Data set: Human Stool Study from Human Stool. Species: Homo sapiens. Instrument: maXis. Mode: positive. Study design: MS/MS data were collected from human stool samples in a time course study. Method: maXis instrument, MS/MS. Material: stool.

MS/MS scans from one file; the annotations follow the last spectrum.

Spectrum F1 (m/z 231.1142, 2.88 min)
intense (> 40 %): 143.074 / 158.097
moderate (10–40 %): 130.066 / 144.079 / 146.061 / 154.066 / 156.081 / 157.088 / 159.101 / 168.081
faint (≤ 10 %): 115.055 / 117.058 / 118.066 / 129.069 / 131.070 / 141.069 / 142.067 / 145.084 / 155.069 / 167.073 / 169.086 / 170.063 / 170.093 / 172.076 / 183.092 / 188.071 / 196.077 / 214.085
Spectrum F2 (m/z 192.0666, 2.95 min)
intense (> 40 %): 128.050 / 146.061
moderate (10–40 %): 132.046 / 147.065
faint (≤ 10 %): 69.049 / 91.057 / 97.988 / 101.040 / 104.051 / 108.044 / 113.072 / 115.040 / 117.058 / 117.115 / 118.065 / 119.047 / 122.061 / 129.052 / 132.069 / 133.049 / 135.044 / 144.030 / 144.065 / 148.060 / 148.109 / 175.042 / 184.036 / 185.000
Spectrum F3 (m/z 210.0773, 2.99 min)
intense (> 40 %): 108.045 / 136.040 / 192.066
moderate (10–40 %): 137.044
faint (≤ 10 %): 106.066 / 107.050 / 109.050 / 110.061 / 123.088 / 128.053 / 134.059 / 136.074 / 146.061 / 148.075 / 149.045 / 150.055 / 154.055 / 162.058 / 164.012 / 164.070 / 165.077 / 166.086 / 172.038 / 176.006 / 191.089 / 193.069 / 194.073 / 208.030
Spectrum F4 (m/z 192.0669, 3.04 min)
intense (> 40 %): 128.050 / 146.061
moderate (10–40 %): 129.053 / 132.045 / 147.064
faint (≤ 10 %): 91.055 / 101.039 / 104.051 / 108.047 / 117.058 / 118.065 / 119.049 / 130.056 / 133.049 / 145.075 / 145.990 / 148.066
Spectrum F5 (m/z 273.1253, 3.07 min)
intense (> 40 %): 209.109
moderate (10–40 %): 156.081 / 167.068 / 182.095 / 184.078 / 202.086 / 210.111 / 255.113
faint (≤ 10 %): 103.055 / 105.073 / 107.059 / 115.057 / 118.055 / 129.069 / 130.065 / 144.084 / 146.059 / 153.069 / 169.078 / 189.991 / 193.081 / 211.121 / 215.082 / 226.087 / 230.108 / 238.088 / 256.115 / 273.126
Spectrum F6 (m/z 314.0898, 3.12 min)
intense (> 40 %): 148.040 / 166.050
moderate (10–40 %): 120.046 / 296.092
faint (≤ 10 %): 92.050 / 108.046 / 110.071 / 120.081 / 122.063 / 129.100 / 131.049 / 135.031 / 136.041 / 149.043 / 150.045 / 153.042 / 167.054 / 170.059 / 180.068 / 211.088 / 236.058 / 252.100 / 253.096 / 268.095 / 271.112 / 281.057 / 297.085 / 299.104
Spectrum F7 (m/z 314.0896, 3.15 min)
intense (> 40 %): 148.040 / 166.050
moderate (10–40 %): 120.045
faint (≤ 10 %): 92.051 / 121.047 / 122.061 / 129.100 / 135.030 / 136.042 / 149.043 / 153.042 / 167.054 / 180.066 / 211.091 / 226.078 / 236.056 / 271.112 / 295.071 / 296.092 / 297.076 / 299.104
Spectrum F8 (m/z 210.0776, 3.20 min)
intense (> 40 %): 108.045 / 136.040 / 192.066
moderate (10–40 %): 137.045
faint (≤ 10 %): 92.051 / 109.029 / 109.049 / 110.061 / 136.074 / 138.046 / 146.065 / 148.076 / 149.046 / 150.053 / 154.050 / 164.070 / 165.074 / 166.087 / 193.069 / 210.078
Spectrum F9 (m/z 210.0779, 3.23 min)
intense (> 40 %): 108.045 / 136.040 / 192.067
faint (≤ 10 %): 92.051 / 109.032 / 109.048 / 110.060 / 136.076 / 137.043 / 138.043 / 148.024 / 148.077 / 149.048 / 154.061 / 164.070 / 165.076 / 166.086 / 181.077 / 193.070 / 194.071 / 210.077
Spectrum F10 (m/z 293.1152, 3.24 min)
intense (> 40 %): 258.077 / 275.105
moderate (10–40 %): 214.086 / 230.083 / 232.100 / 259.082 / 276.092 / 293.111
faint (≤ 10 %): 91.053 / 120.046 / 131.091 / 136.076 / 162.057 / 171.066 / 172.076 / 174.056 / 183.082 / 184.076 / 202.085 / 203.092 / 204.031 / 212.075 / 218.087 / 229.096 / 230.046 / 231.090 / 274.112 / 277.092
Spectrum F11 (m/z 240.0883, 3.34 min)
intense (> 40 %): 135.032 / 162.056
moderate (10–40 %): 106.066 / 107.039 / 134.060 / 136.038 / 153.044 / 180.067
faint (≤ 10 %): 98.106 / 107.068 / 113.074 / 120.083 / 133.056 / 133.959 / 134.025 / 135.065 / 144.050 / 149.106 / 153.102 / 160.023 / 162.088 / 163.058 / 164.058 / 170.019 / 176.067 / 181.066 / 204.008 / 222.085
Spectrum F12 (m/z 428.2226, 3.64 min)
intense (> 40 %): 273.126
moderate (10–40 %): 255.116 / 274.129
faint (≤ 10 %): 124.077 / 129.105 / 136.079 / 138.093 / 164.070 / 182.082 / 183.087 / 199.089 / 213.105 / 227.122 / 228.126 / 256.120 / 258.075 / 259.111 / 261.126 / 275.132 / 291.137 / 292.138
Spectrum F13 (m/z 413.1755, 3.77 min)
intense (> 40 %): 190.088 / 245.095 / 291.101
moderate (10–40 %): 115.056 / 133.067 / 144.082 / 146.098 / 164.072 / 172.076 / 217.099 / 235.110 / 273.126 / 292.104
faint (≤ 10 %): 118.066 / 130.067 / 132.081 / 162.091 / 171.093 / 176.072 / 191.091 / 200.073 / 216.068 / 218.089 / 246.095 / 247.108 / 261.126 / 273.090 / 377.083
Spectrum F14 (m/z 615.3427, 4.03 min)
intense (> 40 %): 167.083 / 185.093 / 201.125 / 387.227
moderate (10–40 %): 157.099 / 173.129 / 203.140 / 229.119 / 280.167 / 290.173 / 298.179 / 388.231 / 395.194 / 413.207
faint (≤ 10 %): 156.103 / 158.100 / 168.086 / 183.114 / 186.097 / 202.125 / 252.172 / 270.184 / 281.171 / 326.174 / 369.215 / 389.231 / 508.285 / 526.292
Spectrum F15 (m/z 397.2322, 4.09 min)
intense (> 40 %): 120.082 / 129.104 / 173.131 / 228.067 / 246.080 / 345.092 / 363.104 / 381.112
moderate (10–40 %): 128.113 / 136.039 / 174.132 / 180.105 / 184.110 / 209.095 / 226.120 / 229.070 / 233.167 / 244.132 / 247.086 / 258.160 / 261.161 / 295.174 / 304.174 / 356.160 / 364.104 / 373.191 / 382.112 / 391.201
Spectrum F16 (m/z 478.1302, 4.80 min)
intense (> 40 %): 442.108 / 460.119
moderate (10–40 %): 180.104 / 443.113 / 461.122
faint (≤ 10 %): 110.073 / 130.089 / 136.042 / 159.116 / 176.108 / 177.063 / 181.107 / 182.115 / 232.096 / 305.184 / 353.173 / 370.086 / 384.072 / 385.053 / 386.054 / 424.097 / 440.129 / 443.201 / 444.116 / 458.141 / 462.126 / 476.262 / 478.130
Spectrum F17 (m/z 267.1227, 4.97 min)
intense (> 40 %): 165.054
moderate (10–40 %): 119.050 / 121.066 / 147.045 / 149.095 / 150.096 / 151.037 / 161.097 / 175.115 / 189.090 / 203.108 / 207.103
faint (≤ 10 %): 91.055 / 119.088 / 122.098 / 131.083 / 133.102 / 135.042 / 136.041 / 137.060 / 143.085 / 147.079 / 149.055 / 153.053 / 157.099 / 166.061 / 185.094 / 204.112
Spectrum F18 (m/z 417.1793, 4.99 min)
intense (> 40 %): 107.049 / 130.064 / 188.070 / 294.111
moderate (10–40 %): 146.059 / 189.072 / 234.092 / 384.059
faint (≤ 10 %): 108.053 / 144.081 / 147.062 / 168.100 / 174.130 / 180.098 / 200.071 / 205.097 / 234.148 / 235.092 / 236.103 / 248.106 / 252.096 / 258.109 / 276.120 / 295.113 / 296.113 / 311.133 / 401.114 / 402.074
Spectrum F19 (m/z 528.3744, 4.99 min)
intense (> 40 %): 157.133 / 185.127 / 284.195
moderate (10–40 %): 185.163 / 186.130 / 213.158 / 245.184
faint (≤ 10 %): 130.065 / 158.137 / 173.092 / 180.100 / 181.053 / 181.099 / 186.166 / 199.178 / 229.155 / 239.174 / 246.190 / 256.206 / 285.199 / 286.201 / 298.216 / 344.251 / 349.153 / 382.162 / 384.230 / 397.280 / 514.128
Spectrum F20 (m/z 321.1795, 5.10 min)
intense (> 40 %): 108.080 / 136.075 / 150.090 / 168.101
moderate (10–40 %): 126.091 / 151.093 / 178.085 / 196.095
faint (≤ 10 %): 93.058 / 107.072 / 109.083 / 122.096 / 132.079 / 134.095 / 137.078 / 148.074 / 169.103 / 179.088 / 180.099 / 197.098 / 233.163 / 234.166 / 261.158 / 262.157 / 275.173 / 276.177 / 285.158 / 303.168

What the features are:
F1 (231.1142): [M+H]+, C13H14N2O2, c12ccccc1c1c([nH]2)C(C)NC(C(=O)O)C1, Tetrahydroharman-3-carboxylic acid [level 2].
Assigned peaks: 214.085 = C13H12NO2+ (NH3 lost); 188.071 = C11H10NO2+ (C2H5N lost); 168.081 = C12H10N+ (CH5NO2 lost); 158.097 = C11H12N+ (C2H3NO2 lost); 156.081 = C11H10N+ (C2H5NO2 lost); 154.066 = C11H8N+ (C2H7NO2 lost); 130.066 = C9H8N+ indolylmethyl (quinolinium); 118.066 = C8H8N+ (C5H7NO2 lost)
F2 (192.0666): [M+H]+ of C10H9NO3. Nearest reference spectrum (2-oxo-2,3-dihydro-1H-indol-3-yl)acetic acid, O=C(O)CC1C(O)=Nc2ccccc21; the fit is partial, so an isomer is as likely. Could also be 2-oxo-1,2,3,4-tetrahydroquinoline-4-carboxylic acid (O=C1CC(C(=O)O)c2ccccc2N1). Co-elutes with F3, which gives this ion as a fragment: possibly formed in the source.
Assigned peaks: 146.061 = C9H8NO+ (CH2O2 lost); 132.046 = C8H6NO+ (C2H4O2 lost); 128.050 = C9H6N+ (CH2O2 + H2O lost); 118.065 = C8H8N+ (C2H2O3 lost)
F3 (210.0773): The ion is C10H12NO4+. (p = 1.00).
Assigned peaks: 192.066 = C10H10NO3+ (H2O lost); 164.070 = C9H10NO2+ (CH2O2 lost); 136.040 = C7H6NO2+ (C3H6O2 lost); 108.045 = C6H6NO+ (C4H6O3 lost)
F4 (192.0669): (2-oxo-2,3-dihydro-1H-indol-3-yl)acetic acid, C10H9NO3, [M+H]+, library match (level 2). SMILES O=C(O)CC1C(O)=Nc2ccccc21 Co-elutes with F3, which gives this ion as a fragment: possibly formed in the source.
Assigned peaks: 146.061 = C9H8NO+ (CH2O2 lost); 132.045 = C8H6NO+ (C2H4O2 lost); 128.050 = C9H6N+ (CH2O2 + H2O lost); 118.065 = C8H8N+ (C2H2O3 lost); 101.039 = C8H5+ (C2H5NO3 lost); 91.055 = C7H7+ benzyl/tropylium
F5 (273.1253): Ion C15H17N2O3+, likely [M+H]+ of C15H16N2O3; structure open. (p = 0.92).
Assigned peaks: 273.126 = precursor; 255.113 = C15H15N2O2+ (H2O lost); 226.087 = C14H12NO2+ (CH5NO lost); 215.082 = C12H11N2O2+ (C3H6O lost); 211.121 = C14H15N2+ (CH2O3 lost); 209.109 = C14H13N2+ (CH2O2 + H2O lost); 202.086 = C12H12NO2+ (C3H5NO lost); 182.095 = C13H12N+ (C2H5NO3 lost); 167.068 = C9H11O3+ (C6H6N2 lost); 156.081 = C11H10N+ (C4H7NO3 lost); 153.069 = C12H9+ (C3H8N2O3 lost); 146.059 = C9H8NO+ (C6H9NO2 lost); 130.065 = C9H8N+ (C6H9NO3 lost); 129.069 = C10H9+ (C5H8N2O3 lost); 107.059 = C6H7N2+ (C9H10O3 lost); 103.055 = C8H7+ (C7H10N2O3 lost)
F6 (314.0898): Ion C13H16NO8+, likely [M+H]+ of C13H15NO8; structure open.
Assigned peaks: 166.050 = C8H8NO3+ (C5H8O5 lost); 148.040 = C8H6NO2+ (C5H10O6 lost); 120.046 = C7H6NO+ (C6H10O7 lost)
F7 (314.0896): Ion C13H16NO8+, likely [M+H]+ of C13H15NO8; structure open. (p = 0.98).
Assigned peaks: 166.050 = C8H8NO3+ (C5H8O5 lost); 148.040 = C8H6NO2+ (C5H10O6 lost); 120.045 = C7H6NO+ (C6H10O7 lost)
F8 (210.0776): The ion is C10H12NO4+.
Assigned peaks: 192.066 = C10H10NO3+ (H2O lost); 164.070 = C9H10NO2+ (CH2O2 lost); 136.040 = C7H6NO2+ (C3H6O2 lost); 110.061 = C6H8NO+ (C4H4O3 lost); 108.045 = C6H6NO+ (C4H6O3 lost)
F9 (210.0779): The ion is C10H12NO4+.
Assigned peaks: 210.077 = precursor; 192.067 = C10H10NO3+ (H2O lost); 164.070 = C9H10NO2+ (CH2O2 lost); 136.040 = C7H6NO2+ (C3H6O2 lost); 110.060 = C6H8NO+ (C4H4O3 lost); 108.045 = C6H6NO+ (C4H6O3 lost)
F10 (293.1152): The ion is C14H17N2O5+. (p = 1.00).
Assigned peaks: 293.111 = precursor; 275.105 = C14H15N2O4+ (H2O lost); 258.077 = C14H12NO4+ (H2O + NH3 lost); 230.083 = C13H12NO3+ (CH5NO2 lost); 229.096 = C13H13N2O2+ (CH2O2 + H2O lost); 214.086 = C13H12NO2+ (CH5NO3 lost); 174.056 = C10H8NO2+ (C4H9NO3 lost); 172.076 = C11H10NO+ (C3H7NO4 lost); 171.066 = C8H11O4+ (C6H6N2O lost); 136.076 = C8H10NO+ (C6H7NO4 lost)
F11 (240.0883): Ion C11H14NO5+, likely [M+H]+ of C11H13NO5; structure open. (p = 0.96).
Assigned peaks: 162.056 = C9H8NO2+ (C2H6O3 lost); 136.038 = C7H6NO2+ (C4H8O3 lost); 134.060 = C8H8NO+ (C3H6O4 lost); 106.066 = C7H8N+ (C4H6O5 lost)
F12 (428.2226): The ion is C23H30N3O5+.
Assigned peaks: 291.137 = C20H19O2+ (C3H11N3O3 lost); 273.126 = C20H17O+ (C3H13N3O4 lost); 255.116 = C20H15+ (C3H15N3O5 lost); 182.082 = C9H12NO3+
F13 (413.1755): Ion C22H25N2O6+, likely [M+H]+ of C22H24N2O6; structure open. (p = 0.92).
Chance of each structure for C22H24N2O6 [M+H]+: O=C(O)CN1C(=O)C(NC(CC(O)c2ccccc2)C(=O)O)CCc2ccccc21 (in silico) (21%); something else (79%)
Assigned peaks: 291.101 = C19H15O3+ (C3H10N2O3 lost); 273.126 = C20H17O+ (C2H8N2O5 lost); 273.090 = C19H13O2+ (C3H12N2O4 lost); 261.126 = C19H17O+ (C3H8N2O5 lost); 247.108 = C13H15N2O3+ (C9H10O3 lost); 245.095 = C18H13O+ (C4H12N2O5 lost); 235.110 = C17H15O+ (C5H10N2O5 lost); 217.099 = C17H13+ (C5H12N2O6 lost); 172.076 = C11H10NO+; 171.093 = C11H11N2+; 162.091 = C10H12NO+; 144.082 = C10H10N+; 132.081 = C9H10N+; 118.066 = C8H8N+
F14 (615.3427): No confident match or formula.
F15 (397.2322): Unassigned.
F16 (478.1302): The ion is best explained as C19H18F2N7O6+.
Assigned peaks: 478.130 = precursor; 460.119 = C19H16F2N7O5+ (H2O lost); 442.108 = C19H14F2N7O4+ (2 H2O lost); 424.097 = C19H12F2N7O3+ (3 H2O lost)
F17 (267.1227): The ion is C14H19O5+. (p = 0.98).
Assigned peaks: 207.103 = C12H15O3+ (C2H4O2 lost); 203.108 = C13H15O2+ (CH2O2 + H2O lost); 189.090 = C12H13O2+ (C2H6O3 lost); 165.054 = C9H9O3+ (C5H10O2 lost); 153.053 = C8H9O3+ (C6H10O2 lost); 149.095 = C10H13O+ (C4H6O4 lost); 147.079 = C10H11O+ (C4H8O4 lost); 147.045 = C9H7O2+ (C5H12O3 lost); 143.085 = C11H11+ (C3H8O5 lost); 137.060 = C8H9O2+ (C6H10O3 lost); 133.102 = C10H13+ (C4H6O5 lost); 91.055 = C7H7+ (C7H12O5 lost)
F18 (417.1793): Ion C25H25N2O4+, likely [M+H]+ of C25H24N2O4; structure open. (p = 0.97).
Assigned peaks: 294.111 = C18H16NO3+ (C7H9NO lost); 276.120 = C15H18NO4+ (C10H7N lost); 258.109 = C15H16NO3+ (C10H9NO lost); 248.106 = C17H14NO+ (C8H11NO3 lost); 234.092 = C16H12NO+ (C9H13NO3 lost); 205.097 = C11H13N2O2+; 200.071 = C12H10NO2+; 188.070 = C11H10NO2+; 146.059 = C9H8NO+; 144.081 = C10H10N+; 130.064 = C9H8N+; 107.049 = C7H7O+
F19 (528.3744): Ion C26H50N5O6+, likely [M+H]+ of C26H49N5O6; structure open. (p = 0.96).
Assigned peaks: 397.280 = C20H37N4O4+ (C6H13NO2 lost); 284.195 = C14H26N3O3+; 239.174 = C13H23N2O2+; 213.158 = C11H21N2O2+; 185.127 = C9H17N2O2+; 157.133 = C8H17N2O+
F20 (321.1795): Ion C17H25N2O4+, likely [M+H]+ of C17H24N2O4; structure open.
Assigned peaks: 303.168 = C17H23N2O3+ (H2O lost); 275.173 = C16H23N2O2+ (CH2O2 lost); 261.158 = C15H21N2O2+ (C2H4O2 lost); 233.163 = C14H21N2O+ (C3H4O3 lost); 196.095 = C10H14NO3+ (C7H11NO lost); 178.085 = C10H12NO2+ (C7H13NO2 lost); 168.101 = C9H14NO2+ (C8H11NO2 lost); 150.090 = C9H12NO+ (C8H13NO3 lost); 136.075 = C8H10NO+ (C9H15NO3 lost); 134.095 = C9H12N+ (C8H13NO4 lost); 126.091 = C7H12NO+ (C10H13NO3 lost); 108.080 = C7H10N+
